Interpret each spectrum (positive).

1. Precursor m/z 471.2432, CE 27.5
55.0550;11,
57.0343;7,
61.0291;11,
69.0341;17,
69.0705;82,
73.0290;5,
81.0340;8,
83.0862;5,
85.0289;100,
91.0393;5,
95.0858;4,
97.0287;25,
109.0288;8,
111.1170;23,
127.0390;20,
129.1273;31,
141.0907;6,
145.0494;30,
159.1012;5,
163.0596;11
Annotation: Level 2: C20H38O12 | [M+H]+ | CC(C)CCC(O)CCOC1OC(CO)C(O)C(O)C1OC1OC(CO)C(O)C(O)C1O No standard was run, so an isomer is possible.
Peak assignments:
  55.0550 C4H7+
  57.0343 C3H5O+
  61.0291 C2H5O2+
  69.0341 C4H5O+
  69.0705 C5H9+
  73.0290 C3H5O2+
  81.0340 C5H5O+
  83.0862 C6H11+
  85.0289 C4H5O2+
  91.0393 C3H7O3+
  97.0287 C5H5O2+
  109.0288 C6H5O2+
  111.1170 C8H15+
  127.0390 C6H7O3+
  129.1273 C8H17O+

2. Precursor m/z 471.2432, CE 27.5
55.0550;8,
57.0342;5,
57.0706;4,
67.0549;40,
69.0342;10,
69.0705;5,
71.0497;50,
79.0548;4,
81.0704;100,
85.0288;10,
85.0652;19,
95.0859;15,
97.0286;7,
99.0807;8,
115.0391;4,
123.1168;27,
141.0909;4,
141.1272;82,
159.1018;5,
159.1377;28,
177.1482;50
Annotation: Ion formula C20H39O12+; adduct and structure open. Class: Fatty Acyls. Confidence 0.99.
Peak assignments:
  55.0550 C4H7+
  57.0342 C3H5O+
  57.0706 C4H9+
  67.0549 C5H7+
  69.0342 C4H5O+
  69.0705 C5H9+
  71.0497 C4H7O+
  79.0548 C6H7+
  81.0704 C6H9+
  85.0288 C4H5O2+
  85.0652 C5H9O+
  95.0859 C7H11+
  97.0286 C5H5O2+
  99.0807 C6H11O+
  115.0391 C5H7O3+
  123.1168 C9H15+
  141.0909 C8H13O2+
  141.1272 C9H17O+
  159.1018 C8H15O3+
  159.1377 C9H19O2+
  177.1482 C9H21O3+

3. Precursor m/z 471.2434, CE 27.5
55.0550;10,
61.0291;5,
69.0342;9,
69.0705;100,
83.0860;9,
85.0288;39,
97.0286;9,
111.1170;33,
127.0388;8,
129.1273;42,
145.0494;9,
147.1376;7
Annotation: [M+H]+ of C20H38O12; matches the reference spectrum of CC(C)CCC(O)CCOC1OC(CO)C(O)C(O)C1OC1OC(CO)C(O)C(O)C1O. No standard was run, so an isomer is possible.
Peak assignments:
  55.0550 C4H7+
  61.0291 C2H5O2+
  69.0342 C4H5O+
  69.0705 C5H9+
  83.0860 C6H11+
  85.0288 C4H5O2+
  97.0286 C5H5O2+
  111.1170 C8H15+
  127.0388 C6H7O3+
  129.1273 C8H17O+

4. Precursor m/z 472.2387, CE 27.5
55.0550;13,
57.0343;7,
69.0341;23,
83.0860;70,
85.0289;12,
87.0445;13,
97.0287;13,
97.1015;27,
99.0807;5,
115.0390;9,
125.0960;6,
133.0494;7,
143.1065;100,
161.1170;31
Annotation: Likely formula C19H34O12 ([M+NH4]+, ion C19H38NO12+). Class: Fatty Acyls. Confidence 1.00.
Peak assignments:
  55.0550 C4H7+
  57.0343 C3H5O+
  69.0341 C4H5O+
  83.0860 C6H11+
  85.0289 C4H5O2+
  87.0445 C4H7O2+
  97.0287 C5H5O2+
  97.1015 C7H13+
  99.0807 C6H11O+
  115.0390 C5H7O3+
  125.0960 C8H13O+
  133.0494 C5H9O4+
  143.1065 C8H15O2+
  161.1170 C8H17O3+

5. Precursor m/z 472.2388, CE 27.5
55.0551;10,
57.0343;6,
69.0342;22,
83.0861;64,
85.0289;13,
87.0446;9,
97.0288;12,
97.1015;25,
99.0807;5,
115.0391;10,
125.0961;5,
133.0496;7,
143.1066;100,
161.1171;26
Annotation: Likely formula C19H34O12 ([M+NH4]+, ion C19H38NO12+). Class: Fatty Acyls. Confidence 1.00.
Peak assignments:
  55.0551 C4H7+
  57.0343 C3H5O+
  69.0342 C4H5O+
  83.0861 C6H11+
  85.0289 C4H5O2+
  87.0446 C4H7O2+
  97.0288 C5H5O2+
  97.1015 C7H13+
  99.0807 C6H11O+
  115.0391 C5H7O3+
  125.0961 C8H13O+
  133.0496 C5H9O4+
  143.1066 C8H15O2+
  161.1171 C8H17O3+

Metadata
Species named by the depositors: Crataegus pinnatifida
Mass spectrometer: Q Exactive
Dataset: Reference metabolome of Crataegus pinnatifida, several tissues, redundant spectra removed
